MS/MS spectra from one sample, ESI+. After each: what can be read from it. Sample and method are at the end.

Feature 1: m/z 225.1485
85.0269 21
105.0310 5
107.0826 11
109.0691 7
109.1030 10
111.0811 8 C7H11O+
119.0882 5
121.1019 9 C9H13+
123.0821 12
123.1169 77 C9H15+
125.0583 9 C7H9O2+
125.0873 5
137.0588 6 C8H9O2+ (loss of C5H12O)
137.1355 5
147.0848 9
147.1186 6
149.0916 6
149.1318 10 C11H17+ (loss of C2H4O3)
149.1567 6
155.0671 5
161.1307 8
165.1293 7
167.0691 19 C9H11O3+ (loss of C4H10)
167.1053 6 C10H15O2+ (loss of C3H6O)
171.1141 7
181.0509 13
183.1476 13
189.0881 7
189.1272 17 C13H17O+ (loss of 2 H2O)
191.1476 10
207.1039 9
207.1386 100 C13H19O2+ (loss of H2O)
208.1393 5
209.0786 13
209.1547 10
225.1497 39 C13H21O3+ (precursor)
Best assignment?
C13H21O3+; most likely C13H20O3 as [M+H]+. No structure assigned. Estimated probability 0.94. tR 2.4 min.
Chance of each structure for C13H20O3 [M+H]+: CC(=O)CC(=O)C1=C(C)CC(O)CC1(C)C: 0.05 | CC(=O)C=CC(=O)C1(C)CC(O)CC1(C)C: 0.03 | CC1=CC(=O)C2C(C)(C)CC(O)CC2(C)O1 (in silico): 0.03 | other: 0.89

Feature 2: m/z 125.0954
81.0704 2
83.0855 3 C6H11+ (loss of C2H2O)
89.9614 2
90.9474 3
91.0576 3
93.0324 3
105.0696 1
107.0851 54 C8H11+ (loss of H2O)
107.1070 3
108.0882 8
109.1026 3
125.0951 100 C8H13O+ (precursor)
Annotation?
Composition C8H13O+; not identified further. Estimated probability 0.96. tR 2.4 min.

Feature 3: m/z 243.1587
95.0476 6
99.0435 17 C5H7O2+
100.0469 4
101.0587 29 C5H9O2+
105.0688 8 C8H9+
107.0858 7 C8H11+
109.0637 7 C7H9O+
109.1017 7 C8H13+
119.0844 8 C9H11+
121.0973 5
123.0806 16 C8H11O+
125.0977 15
127.0779 15
131.0864 5 C10H11+
133.1005 5 C10H13+
141.0919 5 C8H13O2+
143.1044 11
144.1064 8
149.0951 37 C10H13O+ (loss of C3H10O3)
153.0901 15 C9H13O2+ (loss of C4H10O2)
161.1322 5 C12H17+ (loss of CH6O4)
167.1059 15 C10H15O2+ (loss of C3H8O2)
181.0512 7
189.1253 7
195.1375 5 C12H19O2+ (loss of CH4O2)
196.1355 4
197.0449 6
207.1038 11
207.1392 100 C13H19O2+ (loss of 2 H2O)
207.1824 7
208.1394 14
209.0805 6
209.1546 7
225.1153 8
225.1503 37
243.1608 31 C13H23O4+ (precursor)
What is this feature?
Composition C13H23O4+; not identified further. Another ion of the same compound would help confirm this. Estimated probability 0.96. tR 2.5 min.

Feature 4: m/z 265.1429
95.0461 3
105.0682 4
111.0434 5 C6H7O2+
119.0849 5 C9H11+
131.0863 2 C10H11+
136.0871 4 C9H12O+•
149.0948 3 C10H13O+
155.1044 3
159.0799 8 C11H11O+
159.1207 4
161.0950 5 C11H13O+
163.0750 2 C10H11O2+
167.1096 3
169.0979 3
171.0782 4
172.0887 3 C12H12O+•
173.0931 3
173.1327 3 C13H17+ (loss of C2H4O4)
174.0650 2
175.0748 7 C11H11O2+ (loss of C4H10O2)
185.0738 2
187.1114 7 C13H15O+ (loss of C2H6O3)
189.0913 8 C12H13O2+ (loss of C3H8O2)
190.0954 2
193.0498 2 C10H9O4+ (loss of C5H12)
193.0855 18 C11H13O3+ (loss of C4H8O)
193.1150 2
205.1201 3
209.1154 3 C12H17O3+ (loss of C3H4O)
211.1122 5 C15H15O+ (loss of 3 H2O)
229.1220 4 C15H17O2+ (loss of 2 H2O)
247.1334 9 C15H19O3+ (loss of H2O)
248.1370 3
249.1124 18 C14H17O4+ (loss of CH4)
249.1492 3
265.1434 100 C15H21O4+ (precursor)
Annotation?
Composition C15H21O4+; not identified further. Estimated probability 1.00. tR 2.6 min.

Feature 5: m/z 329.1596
99.0424 6
103.0389 12 C4H7O3+
107.0490 100 C7H7O+
145.0642 18 C10H9O+
149.0593 19 C9H9O2+
149.0964 56 C10H13O+
150.1049 9
163.0653 5
173.0608 44
173.0959 6 C12H13O+
174.0623 17
185.0615 6
185.0956 23 C13H13O+
186.0954 10
197.0604 10 C13H9O2+
197.0949 7 C14H13O+
203.0701 7
203.1084 6
207.1001 8 C12H15O3+
209.1211 9
211.0772 9
215.0703 11 C13H11O3+
215.1077 32 C14H15O2+
216.1054 7
217.1246 8
233.0809 50 C13H13O4+ (loss of C3H12O3)
233.1205 13
237.0874 10
239.1067 6 C16H15O2+ (loss of H10O5)
253.0873 13
257.1207 9
271.0927 7
275.1272 25 C16H19O4+ (loss of 3 H2O)
277.1253 14
295.1297 7
313.1450 10
Best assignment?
C16H25O7+; most likely C16H24O7 as [M+H]+. No structure assigned. Estimated probability 0.96. tR 2.6 min.
Chance of each structure for C16H24O7 [M+H]+: Rhododendrin, CC(CCc1ccc(O)cc1)OC1OC(CO)C(O)C(O)C1O: 0.24 | CC(O)CCc1ccc(OC2OC(CO)C(O)C(O)C2O)cc1: 0.03 | other: 0.73

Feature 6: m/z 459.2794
89.0585 22 C4H9O2+
99.0803 2
107.0702 3 C4H11O3+
131.0702 3 C6H11O3+
133.0852 55 C6H13O3+
134.0912 4
135.0892 2
143.1063 2
151.1083 2
163.0933 2
173.0961 2
177.1124 55 C8H17O4+
178.1172 4
216.1251 2
221.1391 12 C10H21O5+
222.1400 3
239.0849 6
239.1473 3 C10H23O6+
240.0921 7
241.0940 3
241.1420 3
265.1591 5
266.1663 2
283.1779 9
307.1477 2
309.1875 2
327.1985 3 C14H31O8+
368.1821 2
371.2284 5 C16H35O9+ (loss of C4H8O2)
415.2584 5
425.2251 2
441.2632 2
442.2800 2
457.2048 2
457.2521 2
459.2808 100 C20H43O11+ (precursor)
What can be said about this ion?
C20H42O11, [M+H]+: decaethylene glycol or an isomer (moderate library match). OCCOCCOCCOCCOCCOCCOCCOCCOCCOCCO. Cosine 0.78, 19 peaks. tR 2.8 min.

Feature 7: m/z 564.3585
89.0593 5 C4H9O2+ from *CCOCCO
107.0508 1
131.0693 2 C6H11O3+
133.0867 18 C6H13O3+ from *CCOCCOCCO
134.0869 2
167.0710 5 C9H11O3+
175.0960 1
177.1122 7 C8H17O4+ from *CCOCCOCCOCCO
178.1146 2
221.1367 2 C10H21O5+ from *CCOCCOCCOCCOCCO
221.1590 1
222.1439 1
249.1111 1
265.1369 1
265.1603 1
267.1561 1
283.1535 1
283.1732 2
289.0646 1
305.1356 2 C17H21O5+
307.1516 10 C17H23O5+
308.1541 1
309.1927 2
321.1312 2
323.1082 1
323.1433 4
327.1985 2
337.1020 1
371.2268 1
397.2355 1
503.3075 1
529.3162 1
547.3320 50 C24H51O13+ (loss of NH3)
548.3322 13
549.3354 3
564.3582 100 C24H54NO13+ (precursor)
What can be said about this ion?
[M+NH4]+ of C24H50O13: dodecaethylene glycol, OCCOCCOCCOCCOCCOCCOCCOCCOCCOCCOCCOCCO. Estimated probability 0.92. tR 3.0 min.
Chance of each structure for C24H50O13 [M+NH4]+: dodecaethylene glycol, OCCOCCOCCOCCOCCOCCOCCOCCOCCOCCOCCOCCO: 0.92 | other: 0.08

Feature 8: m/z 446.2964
89.0579 5
95.0850 2
103.0754 19 C5H11O2+
107.0887 2
123.0538 2
127.1100 3
133.0862 14 C6H13O3+
147.1033 11
157.1427 2
173.1170 4 C9H17O3+
175.0386 2
177.1142 8 C11H15NO+•
177.1448 2
191.1228 2
203.0826 2
217.0513 2
221.1438 6
235.1586 2
239.1447 2
247.1662 2
267.0587 2
275.0496 2
283.1511 3
288.1429 2
297.0451 2
305.1804 2
327.2046 3
349.1854 2
375.2178 2
377.2218 2
385.2411 2
411.2373 2
411.2765 2
429.2715 75 C19H41O10+ (loss of NH3)
430.2733 14
446.2948 100 C19H44NO10+ (precursor)
What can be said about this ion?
C19H44NO10+; most likely C19H40O10 as [M+NH4]+. No structure assigned. Estimated probability 0.93. tR 3.0 min.
Chance of each structure for C19H40O10 [M+NH4]+: nonaethylene glycol monomethyl ether, COCCOCCOCCOCCOCCOCCOCCOCCOCCO: 0.51 | CC(CO)OCCOCCOCCOCCOCCOCCOCCOCCO (in silico): 0.03 | other: 0.46

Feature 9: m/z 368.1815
117.0922 2
148.0502 1
153.0850 1
158.1207 1
178.0949 1
189.0871 1
209.1175 1
217.0539 1
218.1291 42 C12H16N3O+
219.1312 5
236.1394 100 C12H18N3O2+
237.1420 11
240.1353 1
313.1746 1
333.1970 2
349.2048 3
349.2568 3
350.1985 3
351.1729 2
351.2120 3
352.2162 1
366.1989 1
368.1813 8 C17H26N3O6+ (precursor)
Annotation?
C17H26N3O6+; most likely C17H25N3O6 as [M+H]+. No structure assigned. Estimated probability 0.92. tR 3.0 min.
Chance of each structure for C17H25N3O6 [M+H]+: CCCCCC(O)c1cnc2ccn(C3OC(CO)C(O)C3O)c(=O)n12 (in silico): 0.15 | other: 0.85

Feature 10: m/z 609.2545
133.0497 10 C5H9O4+
181.0517 5
197.0598 5 C13H9O2+
199.0724 6
211.0759 8 C14H11O2+
223.0742 15 C15H11O2+
224.0815 6
225.0933 4
235.0731 5 C16H11O2+
237.0928 18
238.0966 5
247.0754 8 C17H11O2+
251.1095 8
261.0889 4
261.1252 10 C19H17O+
279.1391 73 C19H19O2+
280.1439 12
297.1490 100 C19H21O3+
298.1532 19
299.1552 4
303.1362 16 C21H19O2+
304.1418 5
307.1540 4
315.1609 40 C19H23O4+
316.1651 7
321.1493 33 C21H21O3+
325.1991 8 C18H29O5+
339.1619 17 C14H27O9+
345.1467 10
357.1671 7 C21H25O5+
363.1602 9
375.1637 8 C17H27O9+
381.1689 5 C23H25O5+
393.1673 7
411.1804 12 C24H27O6+
477.2098 6 C25H33O9+
Which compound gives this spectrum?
C30H41O13+; most likely C30H40O13 as [M+H]+. No structure assigned. Estimated probability 0.99. tR 3.3 min.

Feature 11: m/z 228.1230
95.0488 1
105.0332 24 C7H5O+
149.0592 100 C9H9O2+ (loss of C2H9NO2)
150.0613 8
209.1525 1
211.0965 44 C11H15O4+ (loss of NH3)
212.0999 6
Annotation?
Composition C11H18NO4+; not identified further. Estimated probability 1.00. tR 3.4 min.

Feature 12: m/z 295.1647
99.0805 3 C6H11O+
109.1008 3 C8H13+
121.0397 13 C6H5N2O+
127.1115 3 C8H15O+
133.1008 2
149.1315 2
151.1121 3 C10H15O+
153.0904 4 C9H13O2+
159.0562 2 C9H7N2O+
159.1147 2
167.1063 2
167.1441 6
171.1176 2
183.0981 3
193.1210 2
207.1395 2
209.1170 3 C12H17O3+ (loss of C3H6N2O)
211.0717 2
211.1343 5
217.1591 3
219.1374 2 C14H19O2+ (loss of CH4N2O2)
223.0742 3
237.0902 3
241.1432 2
241.1931 2
259.1507 2
275.2048 2
277.1552 59 C15H21N2O3+ (loss of H2O)
278.1568 6
279.1346 5 C14H19N2O4+ (loss of CH4)
279.1613 2
279.1885 2
293.1417 2
293.1786 2
293.2120 4
295.1655 100 C15H23N2O4+ (precursor)
Annotation?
Tentative composition C15H23N2O4+. Estimated probability 0.60. tR 3.5 min.

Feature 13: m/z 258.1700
81.0710 5 C6H9+
86.0590 22 C4H8NO+
95.0463 6
95.0831 4
99.0449 9 C5H7O2+
101.0576 3
104.0713 37 C4H10NO2+
105.0750 7
110.0669 3
111.0466 5
113.0611 8
114.0627 4
119.0843 4 C9H11+
123.0808 5 C8H11O+
124.9690 4
133.1195 3
137.0961 12 C9H13O+
137.1340 4
143.0678 8
143.1093 4
155.1060 88 C9H15O2+
156.1099 6
174.0937 4
181.1219 4 C11H17O2+ (loss of C2H7NO2)
183.1373 5 C11H19O2+ (loss of C2H5NO2)
207.1393 4
212.1978 9
222.1467 10 C13H20NO2+ (loss of 2 H2O)
223.1436 5
225.1491 9
239.1287 4
240.1590 62 C13H22NO3+ (loss of H2O)
241.1479 9
241.1811 5
243.1600 4
258.1708 100 C13H24NO4+ (precursor)
Identity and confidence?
C13H24NO4+; most likely C13H23NO4 as [M+H]+. No structure assigned. Estimated probability 0.84. tR 3.6 min.

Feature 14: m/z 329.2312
85.0634 26 C5H9O+
99.0447 28 C5H7O2+
107.0851 29 C8H11+
121.1014 31 C9H13+
123.0785 37
125.0954 34 C8H13O+
127.1125 27 C8H15O+
135.0795 26 C9H11O+
137.0634 23
141.0904 24 C8H13O2+
143.1036 35
147.1189 29
155.1038 26
161.0588 28 C10H9O2+
190.1334 35
193.1583 28 C13H21O+
209.1180 33
211.1325 32 C12H19O3+
211.1705 53 C13H23O2+
219.1400 26
223.1367 30
253.0834 36
267.1696 25
275.2013 50 C18H27O2+ (loss of 3 H2O)
277.1800 27 C17H25O3+ (loss of CH8O2)
291.1904 23
293.1745 61
293.2107 100 C18H29O3+ (loss of 2 H2O)
295.1901 72 C17H27O4+ (loss of CH6O)
309.2021 23
310.2072 25
311.1506 23
311.1880 35
311.2223 98 C18H31O4+ (loss of H2O)
313.1024 30
313.1635 60
Which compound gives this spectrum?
Composition C18H33O5+; not identified further. Estimated probability 0.94. tR 3.6 min.

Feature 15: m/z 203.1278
83.0481 2 C5H7O+
85.0273 5 C4H5O2+
93.0722 2
95.0890 1
96.0872 2
97.1002 4 C7H13+
98.1059 2
105.0718 3
107.0820 2
108.0887 2
111.0798 2 C7H11O+ (loss of C3H8O3)
111.1160 6 C8H15+ (loss of C2H4O4)
112.1186 2
115.0717 1
121.1000 21 C9H13+ (loss of CH6O4)
122.1020 2
131.0865 1 C10H11+ (loss of H8O4)
139.1115 32 C9H15O+ (loss of CH2O2 + H2O)
140.1171 2
141.0928 2
149.0946 4 C10H13O+ (loss of 3 H2O)
153.1137 2
159.1093 4
169.0787 2
169.1197 3
184.1388 2
185.1171 15 C10H17O3+ (loss of H2O)
186.9488 2
187.1322 13
201.1134 2
203.1275 100 C10H19O4+ (precursor)
Identity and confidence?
Composition C10H19O4+; not identified further. Estimated probability 1.00. tR 3.7 min.

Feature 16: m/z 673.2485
125.0588 1
137.0596 5 C8H9O2+
151.0389 46 C8H7O3+
151.0724 2
152.0438 3
163.0755 3
169.0503 11 C8H9O4+
181.0497 100 C9H9O4+
181.0867 1
182.0527 10
199.0609 8 C9H11O5+
255.0994 1
287.1299 2
295.0818 6 C14H15O7+
313.0918 34 C14H17O8+
313.1385 2
314.0963 4
325.0904 5 C15H17O8+
327.1581 5 C20H23O4+
331.1547 9 C19H23O5+
332.1578 2
343.1033 18 C15H19O9+
343.1548 3
344.1076 3
344.1584 1
345.1698 3
421.1635 1
What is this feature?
Composition C34H41O14+; not identified further. Estimated probability 0.97. tR 3.7 min.

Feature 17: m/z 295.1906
93.0675 5
95.0837 7
99.0831 10
109.0622 5
109.1036 4
121.0646 5 C8H9O+
125.0602 17 C7H9O2+
125.0969 8 C8H13O+
127.1123 10 C8H15O+
135.1133 4
139.1107 4 C9H15O+
149.1318 11 C11H17+
155.1057 5 C9H15O2+
173.0956 6
174.1003 5
181.1210 15 C11H17O2+
191.1056 16 C12H15O2+
193.1556 7
197.1182 8 C11H17O3+ (loss of C6H10O)
209.1169 100 C12H17O3+ (loss of C5H10O)
210.1221 17
211.1687 7 C13H23O2+ (loss of C4H4O2)
217.1579 5 C15H21O+ (loss of C2H6O3)
237.0895 14
259.1680 9 C17H23O2+ (loss of 2 H2O)
259.2076 8
261.1343 5
275.2014 8
276.1985 5
277.1760 21
277.2234 7
278.1803 9
279.1911 7
293.1706 27
293.2108 6
295.1891 66 C17H27O4+ (precursor)
What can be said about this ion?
Composition C17H27O4+; not identified further. Estimated probability 0.95. tR 4.0 min.

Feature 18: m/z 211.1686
81.0690 4 C6H9+
91.0534 8 C7H7+
93.0752 4
99.0440 44 C5H7O2+
105.0345 7
105.0677 6
107.0849 14 C8H11+
111.0800 7 C7H11O+
113.0589 7 C6H9O2+ (loss of C7H14)
115.0737 5
119.0843 17
121.1017 6 C9H13+ (loss of C4H10O2)
123.0791 13 C8H11O+ (loss of C5H12O)
127.1085 6
133.0994 29
134.1059 8
135.1156 89 C10H15+ (loss of C3H8O2)
136.1199 12
141.0898 10 C8H13O2+ (loss of C5H10)
147.1178 8 C11H15+ (loss of C2H8O2)
149.0599 42
150.0604 8
151.1109 6 C10H15O+ (loss of C3H8O)
153.0937 5
153.1286 9
165.0917 6
167.0671 4
175.1127 8
175.1474 100 C13H19+ (loss of 2 H2O)
176.1536 5
182.0935 5
193.1220 18
193.1580 50 C13H21O+ (loss of H2O)
194.1623 10
195.1450 7
211.1682 41 C13H23O2+ (precursor)
What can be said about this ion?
C13H23O2+; most likely C13H22O2 as [M+H]+. No structure assigned. Estimated probability 0.92. tR 4.0 min.

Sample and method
Study organism: Homo sapiens
Instrument: maXis
Preparation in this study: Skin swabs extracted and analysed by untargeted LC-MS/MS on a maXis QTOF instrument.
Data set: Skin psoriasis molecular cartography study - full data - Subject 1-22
